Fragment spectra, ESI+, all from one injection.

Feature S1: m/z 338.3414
++++ (over 50%): 338.341 [precursor]. +++ (15 to 50%): 321.315 [C22H41O+ loss of NH3], 83.086 [C6H11+], 97.101 [C7H13+]. ++ (4 to 15%): 95.086 [C7H11+], 303.304 [C22H39+ loss of H2O + NH3], 69.070 [C5H9+], 81.070 [C6H9+], 100.076 [C5H10NO+], 114.092 [C6H12NO+], 93.070 [C7H9+], 109.102 [C8H13+], 111.081 [C7H11O+], 135.117 [C10H15+], 128.107 [C7H14NO+]. + (up to 4%): 125.097 [C8H13O+], 86.060 [C4H8NO+], 149.133 [C11H17+], 71.086 [C5H11+], 156.139 [C9H18NO+], 184.170 [C11H22NO+], 139.112 [C9H15O+].
Annotation: Tentative: FA 22:1 amide (C22H43NO, [M+H]+). Retention time: 18.7 min.

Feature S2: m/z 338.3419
++++ (over 50%): 338.342 [precursor]. +++ (15 to 50%): 321.315 [C22H41O+ loss of NH3]. ++ (4 to 15%): 83.086 [C6H11+], 97.102 [C7H13+], 303.304 [C22H39+ loss of H2O + NH3], 95.086 [C7H11+], 69.070 [C5H9+], 81.070 [C6H9+], 100.076 [C5H10NO+], 114.092 [C6H12NO+], 93.070 [C7H9+], 121.101 [C9H13+], 135.117 [C10H15+], 109.102 [C8H13+], 322.319, 107.086 [C8H11+], 111.081 [C7H11O+]. + (up to 4%): 128.107 [C7H14NO+], 86.060 [C4H8NO+], 149.133 [C11H17+], 125.096 [C8H13O+], 79.055 [C6H7+].
Annotation: C22H44NO+; most likely C22H43NO as [M+H]+. No structure assigned. Class: Fatty Acyls. Retention time: 18.9 min.

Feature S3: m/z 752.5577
++++ (over 50%): 752.556 [precursor], 361.274 [C23H37O3+], 392.293 [C20H43NO4P+]. +++ (15 to 50%): 184.073 [C9H12O4+•], 95.086 [C7H11+], 611.537, 119.085 [C9H11+], 294.315, 133.101 [C10H13+], 107.086 [C8H11+], 81.070 [C6H9+]. ++ (4 to 15%): 307.300 [C21H39O+], 168.078 [C5H15NO3P+], 145.102 [C11H13+], 67.055 [C5H7+].
Annotation: Precursor ion composition C43H79NO7P+; no structure assigned. Retention time: 19.1 min.

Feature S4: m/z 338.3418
++++ (over 50%): 338.342 [precursor]. +++ (15 to 50%): 321.316 [C22H41O+ loss of NH3], 83.086 [C6H11+]. ++ (4 to 15%): 97.102 [C7H13+], 95.086 [C7H11+], 81.070 [C6H9+], 69.070 [C5H9+], 303.305 [C22H39+ loss of H2O + NH3], 100.076 [C5H10NO+], 114.092 [C6H12NO+], 93.070 [C7H9+], 109.101 [C8H13+], 121.102 [C9H13+], 135.117 [C10H15+], 111.081 [C7H11O+], 107.086 [C8H11+]. + (up to 4%): 85.102 [C6H13+], 149.133 [C11H17+], 125.096 [C8H13O+], 139.112 [C9H15O+], 240.232 [C15H30NO+ loss of C7H14], 156.139 [C9H18NO+].
Annotation: C22H43NO, [M+H]+: FA 22:1 amide or an isomer (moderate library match). Retention time: 19.2 min.

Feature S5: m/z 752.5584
++++ (over 50%): 752.557 [precursor], 361.274 [C23H37O3+], 392.292 [C24H40O4+•]. +++ (15 to 50%): 95.086 [C7H11+], 184.074 [C5H15NO4P+], 119.085 [C9H11+], 294.316 [C20H40N+], 611.540 [C41H71O3+], 81.070 [C6H9+], 107.086 [C8H11+]. ++ (4 to 15%): 133.102 [C10H13+], 129.054 [C6H9O3+], 203.180 [C15H23+], 168.079 [C5H15NO3P+], 149.133 [C11H17+], 67.055 [C5H7+].
Annotation: Formula only (level 4): ion C43H79NO7P+; adduct uncertain. Retention time: 19.4 min.

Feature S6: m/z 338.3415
++++ (over 50%): 338.341 [precursor]. +++ (15 to 50%): 321.315 [C22H41O+ loss of NH3], 83.086 [C6H11+]. ++ (4 to 15%): 97.102 [C7H13+], 95.086 [C7H11+], 303.305 [C22H39+ loss of H2O + NH3], 69.070 [C5H9+], 81.070 [C6H9+], 114.092 [C6H12NO+], 109.101 [C8H13+], 135.117 [C10H15+]. + (up to 4%): 86.061, 149.133 [C11H17+], 125.097, 156.138, 198.185, 170.155, 226.216, 139.112, 268.264.
Annotation: Tentative: FA 22:1 amide (C22H43NO, [M+H]+). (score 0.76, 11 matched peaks). Retention time: 19.4 min.

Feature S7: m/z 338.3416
++++ (over 50%): 338.341 [precursor]. +++ (15 to 50%): 321.315 [C22H41O+ loss of NH3], 97.101 [C7H13+], 83.086 [C6H11+]. ++ (4 to 15%): 95.086 [C7H11+], 69.070 [C5H9+], 81.070 [C6H9+], 303.305 [C22H39+ loss of H2O + NH3], 114.092 [C6H12NO+], 121.101 [C9H13+], 100.076 [C5H10NO+], 107.086 [C8H11+], 135.117 [C10H15+], 86.060. + (up to 4%): 125.096, 149.132 [C11H17+], 156.138, 139.111, 226.218, 170.154, 184.170.
Annotation: C22H43NO, [M+H]+: FA 22:1 amide or an isomer (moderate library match). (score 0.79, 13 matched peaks). Retention time: 19.5 min.

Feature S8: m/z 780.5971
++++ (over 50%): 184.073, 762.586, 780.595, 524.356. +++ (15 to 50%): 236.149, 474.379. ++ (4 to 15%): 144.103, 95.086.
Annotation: Unassigned. Retention time: 19.5 min.

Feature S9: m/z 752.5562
++++ (over 50%): 752.557 [precursor], 361.274 [C23H37O3+], 392.293 [C20H43NO4P+]. +++ (15 to 50%): 611.539, 294.315 [C20H40N+], 95.086 [C7H11+], 119.086 [C9H11+], 91.054 [C7H7+], 203.180 [C15H23+], 81.070 [C6H9+]. ++ (4 to 15%): 105.070 [C8H9+], 133.101 [C10H13+], 168.078, 67.055.
Annotation: Tentative: PE O-38:5 (C43H78NO7P, [M+H]+). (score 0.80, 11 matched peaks). Retention time: 19.6 min.

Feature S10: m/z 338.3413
++++ (over 50%): 338.341 [precursor]. +++ (15 to 50%): 321.315 [C22H41O+ loss of NH3], 83.086 [C6H11+]. ++ (4 to 15%): 97.102 [C7H13+], 95.086 [C7H11+], 81.070 [C6H9+], 100.076 [C5H10NO+], 69.070 [C5H9+], 303.305 [C22H39+ loss of H2O + NH3], 114.092 [C6H12NO+], 135.117 [C10H15+], 121.101 [C9H13+], 109.101 [C8H13+], 107.086 [C8H11+], 86.061, 149.133 [C11H17+]. + (up to 4%): 163.148, 212.201, 139.113, 254.248, 184.170.
Annotation: C22H43NO, [M+H]+: FA 22:1 amide or an isomer (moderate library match). The chain is known only by its carbons and double bonds. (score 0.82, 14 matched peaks). Retention time: 19.7 min.

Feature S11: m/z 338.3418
++++ (over 50%): 338.341 [precursor]. +++ (15 to 50%): 83.086 [C6H11+], 321.315 [C22H41O+ loss of NH3]. ++ (4 to 15%): 97.102 [C7H13+], 95.086 [C7H11+], 303.305 [C22H39+ loss of H2O + NH3], 81.070 [C6H9+], 109.102 [C8H13+], 69.070 [C5H9+], 135.117 [C10H15+], 114.092 [C6H12NO+], 121.101 [C9H13+]. + (up to 4%): 149.133 [C11H17+], 86.060, 139.112, 198.186, 163.148, 240.232.
Annotation: [M+H]+ of C22H43NO. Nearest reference: FA 22:1 amide; the fit is partial. Double-bond position and branching are not determined. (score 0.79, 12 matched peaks). Retention time: 19.7 min.

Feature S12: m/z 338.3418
++++ (over 50%): 338.341 [precursor]. +++ (15 to 50%): 83.086 [C6H11+], 321.315 [C22H41O+ loss of NH3]. ++ (4 to 15%): 97.101 [C7H13+], 95.086 [C7H11+], 303.304, 69.070 [C5H9+], 81.070 [C6H9+], 114.092 [C6H12NO+], 109.102 [C8H13+], 135.116, 149.133 [C11H17+]. + (up to 4%): 86.060, 125.096, 212.202, 156.138, 170.155.
Annotation: C22H43NO, [M+H]+: FA 22:1 amide or an isomer (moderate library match). Double-bond position and branching are not determined. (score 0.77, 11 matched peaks). Retention time: 19.9 min.

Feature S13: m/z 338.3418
++++ (over 50%): 338.341 [precursor]. +++ (15 to 50%): 321.315 [C22H41O+ loss of NH3]. ++ (4 to 15%): 83.086 [C6H11+], 97.101 [C7H13+], 95.086 [C7H11+], 303.305 [C22H39+ loss of H2O + NH3], 81.070 [C6H9+], 69.070 [C5H9+], 100.076 [C5H10NO+], 135.117 [C10H15+], 109.102 [C8H13+], 114.091 [C6H12NO+]. + (up to 4%): 86.060, 149.133 [C11H17+], 125.096, 170.153, 240.234, 212.201, 184.170.
Annotation: Tentative: FA 22:1 amide (C22H43NO, [M+H]+). The chain is known only by its carbons and double bonds. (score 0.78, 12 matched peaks). Retention time: 19.9 min.

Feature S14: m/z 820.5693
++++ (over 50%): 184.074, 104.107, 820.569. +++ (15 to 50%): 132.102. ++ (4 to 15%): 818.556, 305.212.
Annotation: Unknown. Retention time: 20.0 min.

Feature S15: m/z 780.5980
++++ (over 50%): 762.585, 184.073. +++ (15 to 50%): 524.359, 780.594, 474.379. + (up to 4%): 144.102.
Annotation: No confident match or formula. Retention time: 20.0 min.

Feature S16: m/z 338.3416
++++ (over 50%): 338.341 [precursor]. +++ (15 to 50%): 97.101 [C7H13+], 321.315 [C22H41O+ loss of NH3], 83.086 [C6H11+]. ++ (4 to 15%): 88.076, 81.070 [C6H9+], 95.086 [C7H11+], 69.070 [C5H9+], 102.091, 114.092 [C6H12NO+], 100.076 [C5H10NO+], 303.304, 135.117 [C10H15+], 121.101 [C9H13+], 109.102 [C8H13+], 128.107, 149.133 [C11H17+], 125.096. + (up to 4%): 212.202, 156.138, 184.170, 139.111.
Annotation: [M+H]+ of C22H43NO. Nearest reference: FA 22:1 amide; the fit is partial. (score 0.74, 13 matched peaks). Retention time: 20.1 min.

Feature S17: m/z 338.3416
++++ (over 50%): 338.341 [precursor]. +++ (15 to 50%): 83.086 [C6H11+], 321.315 [C22H41O+ loss of NH3]. ++ (4 to 15%): 97.101 [C7H13+], 88.076, 95.086 [C7H11+], 102.092, 81.070 [C6H9+], 69.070 [C5H9+], 303.304, 121.101 [C9H13+], 135.117 [C10H15+], 114.092 [C6H12NO+], 111.081 [C7H11O+], 86.060 [C4H8NO+], 128.107 [C7H14NO+], 149.133 [C11H17+]. + (up to 4%): 74.060, 123.117 [C9H15+], 142.123 [C8H16NO+], 184.170 [C11H22NO+], 163.148 [C12H19+].
Annotation: Level 3: C22H43NO | [M+H]+ | FA 22:1 amide or isomer. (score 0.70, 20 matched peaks). Retention time: 20.1 min.

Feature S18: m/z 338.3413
++++ (over 50%): 338.341 [precursor]. +++ (15 to 50%): 321.315 [C22H41O+ loss of NH3], 83.086 [C6H11+], 97.102 [C7H13+], 88.076. ++ (4 to 15%): 95.086 [C7H11+], 102.092, 303.304 [C22H39+ loss of H2O + NH3], 69.070 [C5H9+], 114.091 [C6H12NO+], 81.070 [C6H9+], 109.101 [C8H13+], 121.102 [C9H13+], 135.117 [C10H15+], 128.107 [C7H14NO+], 149.132 [C11H17+], 74.060. + (up to 4%): 125.096 [C8H13O+], 142.123 [C8H16NO+], 139.112 [C9H15O+], 156.138, 163.149 [C12H19+].
Annotation: C22H43NO, [M+H]+: FA 22:1 amide or an isomer (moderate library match). The chain is known only by its carbons and double bonds. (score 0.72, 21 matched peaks). Retention time: 20.1 min.

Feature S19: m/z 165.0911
++++ (over 50%): 165.091 [precursor]. +++ (15 to 50%): 137.096 [C9H13O+ loss of CO]. ++ (4 to 15%): 107.049 [C7H7O+ loss of C3H6O]. + (up to 4%): 79.055 [C6H7+ loss of C4H6O2].
Annotation: C10H13O2+; most likely C10H12O2 as [M+H]+. No structure assigned. Retention time: 20.2 min.
Ranked candidates for C10H12O2 [M+H]+: CC(C)C1=CC=CC2(C=O)OC12: 0.22; 2,6-dioxabicyclo[5.5.0]dodeca-1(7),8,11-triene, C1=CC2=C(C=CC1)OCCCO2: 0.07; 4,5-bis(ethenyl)-3,3-dimethylfuran-2-one, C=CC1=C(C=C)C(C)(C)C(=O)O1: 0.04; 5-methoxy-2,4-dimethylbenzaldehyde, COc1cc(C=O)c(C)cc1C: 0.03; something else: 0.64

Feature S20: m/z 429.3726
++++ (over 50%): 165.091 [C10H13O2+], 429.372 [precursor]. +++ (15 to 50%): 191.107 [C12H15O2+]. ++ (4 to 15%): 177.091 [C11H13O2+], 149.096 [C10H13O+], 163.112 [C11H15O+], 205.123 [C13H17O2+], 137.096 [C9H13O+]. + (up to 4%): 135.081, 219.138, 173.097, 179.107, 85.102, 81.070, 175.112.
Annotation: Composition C29H49O2+; not identified further. Retention time: 20.2 min.
Ranked candidates for C29H48O2 [M+H]+: Cc1c(C)c2c(c(C)c1O)CCC(C)(C=CCC(C)CCCC(C)CCCC(C)C)O2: 0.26; something else: 0.74

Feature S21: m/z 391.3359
++++ (over 50%): 391.336 [precursor]. +++ (15 to 50%): 81.070 [C6H9+], 157.102 [C12H13+], 293.226 [C22H29+ loss of C7H14]. ++ (4 to 15%): 197.133 [C15H17+], 183.117 [C14H15+], 109.101 [C8H13+], 95.085 [C7H11+], 225.165 [C17H21+], 137.132 [C10H17+], 211.148 [C16H19+], 123.117 [C9H15+], 105.070 [C8H9+], 253.196 [C19H25+], 131.086 [C10H11+], 199.149 [C15H19+], 171.117 [C13H15+].
Annotation: Composition C29H43+; not identified further. Retention time: 20.2 min.

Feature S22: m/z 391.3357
++++ (over 50%): 391.335 [precursor]. +++ (15 to 50%): 157.101 [C12H13+], 81.070 [C6H9+], 293.226. ++ (4 to 15%): 95.086 [C7H11+], 225.163, 109.101 [C8H13+], 211.148 [C16H19+], 183.116, 197.132 [C15H17+], 134.097, 253.194, 131.086 [C10H11+].
Annotation: Composition C29H43+; not identified further. Class: Steroids and steroid derivatives. Retention time: 20.2 min.

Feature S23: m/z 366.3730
++++ (over 50%): 366.373 [precursor]. +++ (15 to 50%): 349.346 [C24H45O+ loss of NH3], 83.086 [C6H11+], 97.101 [C7H13+]. ++ (4 to 15%): 95.086 [C7H11+], 69.070 [C5H9+], 121.102 [C9H13+], 109.102 [C8H13+], 135.117 [C10H15+], 125.097 [C8H13O+].
Annotation: Composition C24H48NO+; not identified further. Retention time: 20.3 min.

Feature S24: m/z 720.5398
++++ (over 50%): 104.107 [C5H14NO+], 720.539 [precursor]. +++ (15 to 50%): 132.102 [C6H14NO2+]. + (up to 4%): 86.097.
Annotation: C42H74NO8+; most likely C42H73NO8 as [M+H]+. No structure assigned. Retention time: 20.3 min.

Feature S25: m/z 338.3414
++++ (over 50%): 338.341 [precursor]. +++ (15 to 50%): 83.086 [C6H11+], 321.315 [C22H41O+ loss of NH3], 97.102 [C7H13+]. ++ (4 to 15%): 95.086 [C7H11+], 81.070 [C6H9+], 303.304, 69.070 [C5H9+], 114.092 [C6H12NO+], 107.086 [C8H11+], 111.081 [C7H11O+], 135.117 [C10H15+], 149.133 [C11H17+]. + (up to 4%): 125.097 [C8H13O+], 86.060 [C4H8NO+], 156.139 [C9H18NO+], 88.076, 170.155 [C10H20NO+], 226.217 [C14H28NO+], 139.111 [C9H15O+].
Annotation: Level 3: C22H43NO | [M+H]+ | FA 22:1 amide or isomer. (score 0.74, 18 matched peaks). Retention time: 20.4 min.

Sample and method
Source: Orbicella faveolata
Instrument: impact II
Preparation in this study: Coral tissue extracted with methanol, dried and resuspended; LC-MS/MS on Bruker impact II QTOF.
Material: coral tissue extract
Time: Summer
Setting: ECA
Treatment: epoxy
Project: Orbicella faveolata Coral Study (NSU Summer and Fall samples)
